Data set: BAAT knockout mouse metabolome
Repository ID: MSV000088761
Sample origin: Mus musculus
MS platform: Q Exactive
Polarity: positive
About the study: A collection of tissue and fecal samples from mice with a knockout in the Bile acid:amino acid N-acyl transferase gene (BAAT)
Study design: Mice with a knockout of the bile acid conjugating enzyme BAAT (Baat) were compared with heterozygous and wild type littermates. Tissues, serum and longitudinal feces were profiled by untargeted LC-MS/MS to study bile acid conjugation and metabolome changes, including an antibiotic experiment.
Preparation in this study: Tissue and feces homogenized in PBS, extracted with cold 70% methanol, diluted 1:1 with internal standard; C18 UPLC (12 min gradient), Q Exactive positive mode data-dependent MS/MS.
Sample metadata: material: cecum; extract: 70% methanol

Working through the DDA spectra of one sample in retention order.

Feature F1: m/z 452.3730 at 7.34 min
strong (>30%): 85.028 [C4H5O2+] 452.373 [precursor]
medium (5-30%): 55.055 [C4H7+] 60.081 [C3H10N+] 69.070 [C5H9+]
weak (<5%): 57.034 67.054 81.070 83.086 144.102
Best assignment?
Composition C27H50NO4+; not identified further. Class: Fatty Acyls.

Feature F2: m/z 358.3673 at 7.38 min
strong (>30%): 358.367 [precursor]
medium (5-30%): 57.070 [C4H9+] 70.065 88.076 106.086 340.358 [C22H46NO+ (loss of H2O)]
weak (<5%): 71.085 [C5H11+] 85.101 [C6H13+] 102.091 119.958
What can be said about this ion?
Composition C22H48NO2+; not identified further.

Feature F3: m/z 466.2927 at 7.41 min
strong (>30%): 86.096 [C5H12N+] 104.107 [C5H14NO+] 125.000 [C2H6O4P+] 184.073 [C5H15NO4P+] 325.274 [C20H37O3+ (loss of C2H8NO4P)]
medium (5-30%): 60.081 [C3H10N+] 71.073 81.070 [C6H9+] 181.026 [C5H10O5P+] 240.099 [C8H19NO5P+]
Annotation?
Composition C22H45NO7P+; not identified further.

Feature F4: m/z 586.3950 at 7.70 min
strong (>30%): 123.044 [C7H7O2+] 393.338 [C28H43N+•]
medium (5-30%): 55.055 [C4H7+] 69.070 [C5H9+] 85.028 [C4H5O2+] 137.060 [C8H9O2+] 147.044 [C9H7O2+] 361.274 [C23H37O3+] 375.325 [C25H43O2+] 515.332
Annotation?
Composition C31H56NO9+; not identified further.

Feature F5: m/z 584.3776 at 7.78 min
strong (>30%): 391.319 [C25H43O3+ (loss of C6H11NO6)]
medium (5-30%): 57.034 [C3H5O+] 69.070 [C5H9+] 81.070 [C6H9+] 95.086 [C7H11+] 104.107 111.044 [C6H7O2+] 123.044 [C7H7O2+] 415.321 [C27H43O3+ (loss of C4H11NO6)] 538.283
Identity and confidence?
Likely formula C31H50O9 ([M+NH4]+, ion C31H54NO9+).

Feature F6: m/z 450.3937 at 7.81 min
strong (>30%): 137.060 [C8H9O2+] 389.341 [C26H45O2+ (loss of C2H7NO)]
medium (5-30%): 62.060 [C2H8NO+]
weak (<5%): 55.054 57.070 69.070 81.070 83.085 91.066 109.065
Best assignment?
Composition C28H52NO3+; not identified further.

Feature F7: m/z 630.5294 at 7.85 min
strong (>30%): 81.070 [C6H9+] 95.085 [C7H11+] 253.215 [C16H29O2+] 279.232 [C18H31O2+] 297.242 [C18H33O3+]
medium (5-30%): 67.054 [C5H7+] 109.101 [C8H13+] 261.222 [C18H29O+] 315.253 [C18H35O4+] 567.462 [C34H63O6+ (loss of C2H9NO)]
Which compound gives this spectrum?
Composition C36H72NO7+; not identified further.

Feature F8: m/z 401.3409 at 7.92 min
strong (>30%): 137.060 [C8H9O2+]
medium (5-30%): 109.065 [C7H9O+] 163.075 [C10H11O2+] 177.091 [C11H13O2+] 191.106 [C12H15O2+]
weak (<5%): 57.070 [C4H9+] 69.070 81.070 [C6H9+] 123.044 [C7H7O2+] 151.075
Which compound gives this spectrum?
Composition C27H45O2+; not identified further. Class: Prenol lipids.

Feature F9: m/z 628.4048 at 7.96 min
strong (>30%): 123.044 [C7H7O2+] 417.336 [C27H45O3+] 435.346 [C27H47O4+ (loss of C6H11NO6)]
medium (5-30%): 67.054 [C5H7+] 69.070 [C5H9+] 81.070 [C6H9+] 95.085 [C7H11+] 147.044 [C9H7O2+] 441.336
weak (<5%): 57.070 [C4H9+]
Which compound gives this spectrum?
Likely formula C33H54O10 ([M+NH4]+, ion C33H58NO10+).
Chance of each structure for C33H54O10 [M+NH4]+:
- O=C(O)CCCCCCCCCCCCCCCCCCCCc1cc(O)cc(OC2OC(C(=O)O)C(O)C(O)C2O)c1 (in silico): 17%
- not listed: 83%

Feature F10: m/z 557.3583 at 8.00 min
strong (>30%): 120.081 [C8H10N+]
medium (5-30%): 81.070 [C6H9+] 84.044 [C4H6NO+] 103.054 [C8H7+] 130.050 [C5H8NO3+] 166.086 [C9H12NO2+] 186.091 [C12H12NO+] 232.096 [C13H14NO3+] 277.118 [C14H17N2O4+] 295.128 [C14H19N2O5+]
Identity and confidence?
Likely formula C32H48N2O6 ([M+H]+, ion C32H49N2O6+).
Chance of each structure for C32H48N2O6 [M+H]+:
- CCCCCC=CCC=CCCCCCCCC(=O)NC(CCC(=O)NC(Cc1ccccc1)C(=O)O)C(=O)O (in silico): 22%
- not listed: 78%

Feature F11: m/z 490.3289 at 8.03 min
strong (>30%): 318.315 [C22H40N+ (loss of C3H9O6P)] 336.326 [C22H42NO+ (loss of C3H7O5P)] 472.317 [C25H47NO5P+ (loss of H2O)] 490.329 [precursor]
medium (5-30%): 67.054 [C5H7+] 69.070 [C5H9+] 81.070 [C6H9+] 84.081 [C5H10N+] 95.085 [C7H11+] 98.984 [H4O4P+]
What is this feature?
Likely formula C25H48NO6P ([M+H]+, ion C25H49NO6P+).
Chance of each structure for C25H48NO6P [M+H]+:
- CCCCCC=CCC=CCC=CCCCCCCCNCCOP(=O)(O)OCC(O)CO (in silico): 6%
- not listed: 94%

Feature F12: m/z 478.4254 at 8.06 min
strong (>30%): 137.060 [C8H9O2+] 417.372 [C28H49O2+ (loss of C2H7NO)]
medium (5-30%): 62.060 [C2H8NO+]
weak (<5%): 55.054 57.070 69.070 71.085 83.085 109.065 125.060
Best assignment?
Ion formula probably C30H56NO3+.

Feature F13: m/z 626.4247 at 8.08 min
strong (>30%): 151.075 [C9H11O2+]
medium (5-30%): 86.096 95.085 [C7H11+] 104.107 175.075 [C11H11O2+] 184.073 [C9H12O4+•] 191.106 [C12H15O2+] 205.122 [C13H17O2+] 217.086 [C13H13O3+] 580.288
What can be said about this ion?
Likely formula C34H56O9 ([M+NH4]+, ion C34H60NO9+).

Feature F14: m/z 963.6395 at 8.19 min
strong (>30%): 341.304 [C21H41O3+] 464.314 [C23H47NO6P+] 482.324 [C23H49NO7P+]
medium (5-30%): 57.070 [C4H9+] 62.060 [C2H8NO+] 71.085 [C5H11+] 85.101 [C6H13+] 155.011 [C3H8O5P+] 310.311 [C20H40NO+] 421.271 [C21H42O6P+]
Annotation?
Composition C46H97N2O14P2+; not identified further.

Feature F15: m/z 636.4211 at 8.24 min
strong (>30%): 86.096 [C5H12N+] 184.073 [C5H15NO4P+]
medium (5-30%): 60.081 [C3H10N+] 125.000 [C2H6O4P+] 636.419 [precursor]
weak (<5%): 165.090 [C10H13O2+] 192.249 557.696 593.340 600.198
Annotation?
Composition C32H63NO9P+; not identified further. Class: Glycerophospholipids.

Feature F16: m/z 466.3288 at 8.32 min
strong (>30%): 84.081 [C5H10N+] 294.315 [C20H40N+ (loss of C3H9O6P)] 312.326 [C20H42NO+ (loss of C3H7O5P)] 448.318 [C23H47NO5P+ (loss of H2O)] 466.329 [precursor]
medium (5-30%): 55.054 [C4H7+] 56.050 [C3H6N+] 69.070 [C5H9+] 98.984 [H4O4P+] 155.010 [C3H8O5P+]
Identity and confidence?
Composition C23H49NO6P+; not identified further.

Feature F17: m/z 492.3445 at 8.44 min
strong (>30%): 320.331 [C22H42N+ (loss of C3H9O6P)] 338.341 [C22H44NO+ (loss of C3H7O5P)] 474.333 [C25H49NO5P+ (loss of H2O)] 492.345 [precursor]
medium (5-30%): 55.055 [C4H7+] 67.055 [C5H7+] 81.070 [C6H9+] 84.081 [C5H10N+] 95.086 [C7H11+] 98.984 [H4O4P+]
What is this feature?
[M+H]+ of LPE O-20:2, C25H50NO6P.

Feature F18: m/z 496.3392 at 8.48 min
strong (>30%): 62.060 [C2H8NO+] 104.107 [C5H14NO+] 184.073 [C5H15NO4P+] 355.320 [C22H43O3+ (loss of C2H8NO4P)]
medium (5-30%): 57.070 [C4H9+] 71.086 [C5H11+] 86.096 [C5H12N+] 98.984 [H4O4P+] 324.327 496.337 [precursor]
Best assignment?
Composition C24H51NO7P+; not identified further. Class: Glycerophospholipids.

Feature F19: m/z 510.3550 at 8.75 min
strong (>30%): 57.070 [C4H9+] 62.060 [C2H8NO+] 369.336 [C23H45O3+ (loss of C2H8NO4P)]
medium (5-30%): 71.086 [C5H11+] 83.086 [C6H11+] 85.101 [C6H13+] 95.086 [C7H11+] 98.985 [H4O4P+] 338.343 449.304
Which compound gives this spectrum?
Lipid: LPE 20:0 (C25H52NO7P, [M+H]+).

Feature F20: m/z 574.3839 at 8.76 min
strong (>30%): 104.107 [C5H14NO+] 515.307
medium (5-30%): 86.096 [C5H12N+] 243.032 282.181 369.334 574.383 [precursor]
weak (<5%): 51.079 57.070 [C4H9+] 95.086 [C7H11+]
What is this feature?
Likely formula C28H58NO7P ([M+Na]+, ion C28H58NNaO7P+).

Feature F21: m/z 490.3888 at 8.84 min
strong (>30%): 490.388 [precursor]
medium (5-30%): 134.060 [C8H8NO+] 136.076 [C8H10NO+] 152.071 [C8H10NO2+] 178.086 [C10H12NO2+] 206.081 [C11H12NO3+] 428.353 [C28H46NO2+ (loss of C2H6O2)]
weak (<5%): 106.065 [C7H8N+] 180.065 [C9H10NO3+] 400.357 [C27H46NO+ (loss of C3H6O3)]
Identity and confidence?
Composition C30H52NO4+; not identified further.

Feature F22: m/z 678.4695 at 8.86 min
strong (>30%): 86.096 [C5H12N+] 184.073 [C5H15NO4P+]
medium (5-30%): 60.081 [C3H10N+] 71.073 125.000 [C2H6O4P+] 678.470 [precursor]
weak (<5%): 63.077 104.107 106.032 392.147
What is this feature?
Composition C35H69NO9P+; not identified further.

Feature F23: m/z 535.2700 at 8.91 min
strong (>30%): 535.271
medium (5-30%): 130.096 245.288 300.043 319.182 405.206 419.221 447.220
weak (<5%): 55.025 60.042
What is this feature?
No confident match or formula.

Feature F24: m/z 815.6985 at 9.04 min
strong (>30%): 86.096 [C5H12N+] 184.073 [C5H15NO4P+]
medium (5-30%): 60.081 [C3H10N+] 125.000 [C2H6O4P+]
weak (<5%): 71.073 98.984 104.107 [C5H14NO+] 195.145 385.410 749.868
Best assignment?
Lipid: SM 42:1;O2 (C47H95N2O6P, [M+H]+).

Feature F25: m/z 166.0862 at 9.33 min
strong (>30%): 120.081 [C8H10N+ (loss of CH2O2)]
medium (5-30%): 125.082 131.050 [C9H7O+ (loss of H2O + NH3)] 166.086 [precursor]
weak (<5%): 61.066 61.076
What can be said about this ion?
Likely formula C9H11NO2 ([M+H]+, ion C9H12NO2+).
Chance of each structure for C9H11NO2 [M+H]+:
- Phenylalanine, NC(Cc1ccccc1)C(=O)O: 38%
- not listed: 62%
